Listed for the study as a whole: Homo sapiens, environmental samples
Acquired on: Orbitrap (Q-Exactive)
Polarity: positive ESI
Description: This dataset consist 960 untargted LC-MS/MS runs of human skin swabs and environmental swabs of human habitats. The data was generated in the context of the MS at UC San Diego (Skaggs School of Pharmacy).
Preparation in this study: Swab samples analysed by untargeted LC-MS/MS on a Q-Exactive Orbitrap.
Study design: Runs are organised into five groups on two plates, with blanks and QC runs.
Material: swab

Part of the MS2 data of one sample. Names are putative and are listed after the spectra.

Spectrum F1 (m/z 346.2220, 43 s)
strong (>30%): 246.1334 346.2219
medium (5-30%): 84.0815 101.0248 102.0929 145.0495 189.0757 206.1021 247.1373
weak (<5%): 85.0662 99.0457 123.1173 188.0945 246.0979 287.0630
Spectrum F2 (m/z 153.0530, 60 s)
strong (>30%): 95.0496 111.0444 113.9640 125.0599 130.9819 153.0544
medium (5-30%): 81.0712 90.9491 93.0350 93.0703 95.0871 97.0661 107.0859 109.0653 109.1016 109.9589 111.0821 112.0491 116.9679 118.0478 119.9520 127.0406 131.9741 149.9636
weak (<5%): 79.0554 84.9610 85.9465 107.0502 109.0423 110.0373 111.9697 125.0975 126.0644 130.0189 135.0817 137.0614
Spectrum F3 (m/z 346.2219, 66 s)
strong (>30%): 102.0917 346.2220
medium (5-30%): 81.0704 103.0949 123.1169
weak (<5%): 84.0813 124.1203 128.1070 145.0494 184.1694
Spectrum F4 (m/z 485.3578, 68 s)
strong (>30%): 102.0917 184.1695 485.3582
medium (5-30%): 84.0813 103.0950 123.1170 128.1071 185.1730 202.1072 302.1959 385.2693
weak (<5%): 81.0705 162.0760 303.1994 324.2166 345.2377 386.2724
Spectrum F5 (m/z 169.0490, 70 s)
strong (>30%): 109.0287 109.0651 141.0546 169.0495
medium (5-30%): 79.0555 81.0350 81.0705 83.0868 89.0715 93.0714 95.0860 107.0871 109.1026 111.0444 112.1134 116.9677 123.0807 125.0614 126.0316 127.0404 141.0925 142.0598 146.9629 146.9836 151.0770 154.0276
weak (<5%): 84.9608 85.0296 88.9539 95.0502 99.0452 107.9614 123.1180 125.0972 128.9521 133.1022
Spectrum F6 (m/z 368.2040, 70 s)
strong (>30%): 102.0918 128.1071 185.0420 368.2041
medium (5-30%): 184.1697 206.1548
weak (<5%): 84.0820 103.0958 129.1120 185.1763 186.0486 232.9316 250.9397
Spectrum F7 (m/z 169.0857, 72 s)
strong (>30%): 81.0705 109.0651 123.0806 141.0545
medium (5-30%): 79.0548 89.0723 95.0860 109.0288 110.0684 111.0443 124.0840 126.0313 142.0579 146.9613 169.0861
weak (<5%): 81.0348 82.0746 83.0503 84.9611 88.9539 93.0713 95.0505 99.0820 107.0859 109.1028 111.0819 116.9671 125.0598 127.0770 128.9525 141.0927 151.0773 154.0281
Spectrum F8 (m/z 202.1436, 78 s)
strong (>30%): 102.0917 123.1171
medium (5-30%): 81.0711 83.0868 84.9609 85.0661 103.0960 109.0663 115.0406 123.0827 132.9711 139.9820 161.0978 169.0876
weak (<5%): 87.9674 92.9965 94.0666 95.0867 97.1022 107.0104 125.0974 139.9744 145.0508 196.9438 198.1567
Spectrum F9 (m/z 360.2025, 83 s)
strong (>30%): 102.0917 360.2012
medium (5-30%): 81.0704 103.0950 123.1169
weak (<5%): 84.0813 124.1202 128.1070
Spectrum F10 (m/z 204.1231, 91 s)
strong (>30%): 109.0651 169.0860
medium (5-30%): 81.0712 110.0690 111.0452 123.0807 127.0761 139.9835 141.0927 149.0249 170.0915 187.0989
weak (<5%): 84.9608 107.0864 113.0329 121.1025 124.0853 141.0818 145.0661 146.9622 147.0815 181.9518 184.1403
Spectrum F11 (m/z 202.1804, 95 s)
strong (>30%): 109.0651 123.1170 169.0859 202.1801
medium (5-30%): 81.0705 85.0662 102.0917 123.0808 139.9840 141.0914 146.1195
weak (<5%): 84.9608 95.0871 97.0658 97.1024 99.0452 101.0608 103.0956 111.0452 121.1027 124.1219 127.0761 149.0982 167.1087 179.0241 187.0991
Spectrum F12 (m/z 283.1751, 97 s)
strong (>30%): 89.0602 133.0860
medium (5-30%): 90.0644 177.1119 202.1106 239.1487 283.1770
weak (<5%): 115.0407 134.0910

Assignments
F1 (346.2220): Ion C17H32NO6+, likely [M+H]+ of C17H31NO6; structure open. (p = 0.98).
Assigned peaks: 84.0815: C5H10N+; 145.0495: C6H9O4+; 189.0757: C8H13O5+; 206.1021: C8H16NO5+; 246.1334: C11H20NO5+; 346.2219: precursor
Structure candidates for C17H31NO6 [M+H]+, most likely first: CC1(C)CC(O)CC(C)(C)N1CCOC(=O)CCC(=O)OCCO (in silico): 16%; COC(=O)CC(OCCN1C(C)(C)CC(O)CC1(C)C)C(=O)OC: 5%; not listed: 79%
F2 (153.0530): The ion is C8H9O3+. (p = 0.92).
Assigned peaks: 95.0496: C6H7O+; 109.0653: C7H9O+; 111.0444: C6H7O2+; 125.0599: C7H9O2+; 153.0544: precursor
F3 (346.2219): Ion C17H32NO6+, likely [M+H]+ of C17H31NO6; structure open.
Assigned peaks: 81.0704: C6H9+; 102.0917: C5H12NO+; 128.1070: C7H14NO+; 145.0494: C6H9O4+; 346.2220: precursor
Structure candidates for C17H31NO6 [M+H]+, most likely first: CC1(C)CC(OC(=O)CCC(=O)OCCO)CC(C)(C)N1CCO (in silico): 16%; CC1(C)CC(OCCOC(=O)CCC(=O)O)CC(C)(C)N1CCO (in silico): 5%; not listed: 79%
F4 (485.3578): Ion C26H49N2O6+, likely [M+H]+ of C26H48N2O6; structure open. Class: Piperidines. (p = 0.97).
Assigned peaks: 84.0813: C5H10N+; 102.0917: C5H12NO+; 128.1071: C7H14NO+; 184.1695: C11H22NO+; 202.1072: C9H16NO4+; 302.1959: C15H28NO5+; 385.2693: C20H37N2O5+; 485.3582: precursor
Structure candidates for C26H48N2O6 [M+H]+, most likely first: CC1(C)CC(OC(=O)CCC(=O)OC2CC(C)(C)N(CCO)C(C)(C)C2)CC(C)(C)N1CCO: 49%; CCON1C(C)(C)CC(OC(=O)CCC(=O)OC2CC(C)(C)N(OCC)C(C)(C)C2)CC1(C)C: 5%; not listed: 46%
F5 (169.0490): Ion C8H9O4+, likely [M+H]+ of C8H8O4; structure open.
Assigned peaks: 81.0705: C6H9+; 95.0502: C6H7O+; 109.0287: C6H5O2+; 111.0444: C6H7O2+; 126.0316: C6H6O3+•; 141.0546: C7H9O3+; 169.0495: precursor
Structure candidates for C8H8O4 [M+H]+, most likely first: 2,6-Dimethoxyquinone, COC1=CC(=O)C=C(OC)C1=O: 18%; 2,5-Dimethoxy-1,4-benzoquinone, COC1=CC(=O)C(OC)=CC1=O: 14%; 4,5-dimethoxycyclohexa-3,5-diene-1,2-dione, COC1=CC(=O)C(=O)C=C1OC: 5%; 3,5-dimethoxycyclohexa-3,5-diene-1,2-dione, COC1=CC(=O)C(=O)C(OC)=C1: 4%; not listed: 59%
F6 (368.2040): Ion C17H31NNaO6+, likely [M+Na]+ of C17H31NO6; structure open. This ion alone may not settle the call.
Assigned peaks: 102.0918: C5H12NO+; 128.1071: C7H14NO+; 184.1697: C11H22NO+; 185.0420: C6H10NaO5+; 206.1548: C13H20NO+; 368.2041: precursor
F7 (169.0857): The ion is C9H13O3+. (p = 1.00).
Assigned peaks: 79.0548: C6H7+; 81.0705: C6H9+; 95.0860: C7H11+; 107.0859: C8H11+; 109.0288: C6H5O2+; 109.0651: C7H9O+; 111.0443: C6H7O2+; 123.0806: C8H11O+; 125.0598: C7H9O2+; 141.0545: C7H9O3+; 169.0861: precursor
F8 (202.1436): The ion is C10H20NO3+.
Assigned peaks: 102.0917: C5H12NO+
F9 (360.2025): Ion C17H30NO7+, likely [M+H]+ of C17H29NO7; structure open.
Assigned peaks: 81.0704: C6H9+; 84.0813: C5H10N+; 102.0917: C5H12NO+; 360.2012: precursor
Structure candidates for C17H29NO7 [M+H]+, most likely first: CC1(C)CC(OC(=O)CC(CC(=O)O)C(=O)O)CC(C)(C)N1CCO (in silico): 13%; not listed: 87%
F10 (204.1231): The ion is C9H18NO4+. This ion alone may not settle the call.
Assigned peaks: 109.0651: C7H9O+; 111.0452: C6H7O2+; 123.0807: C8H11O+; 127.0761: C7H11O2+; 169.0860: C9H13O3+
F11 (202.1804): The ion is C11H24NO2+. (p = 1.00).
Assigned peaks: 81.0705: C6H9+; 109.0651: C7H9O+; 202.1801: precursor
F12 (283.1751): [M+H]+, C12H26O7, OCCOCCOCCOCCOCCOCCO, Hexaethylene glycol [level 2]. (Organooxygen compounds).
Assigned peaks: 89.0602: C4H9O2+ from *CCOCCO; 133.0860: C6H13O3+ from *CCOCCOCCO; 177.1119: C8H17O4+ from *CCOCCOCCOCCO; 239.1487: C10H23O6+; 283.1770: precursor
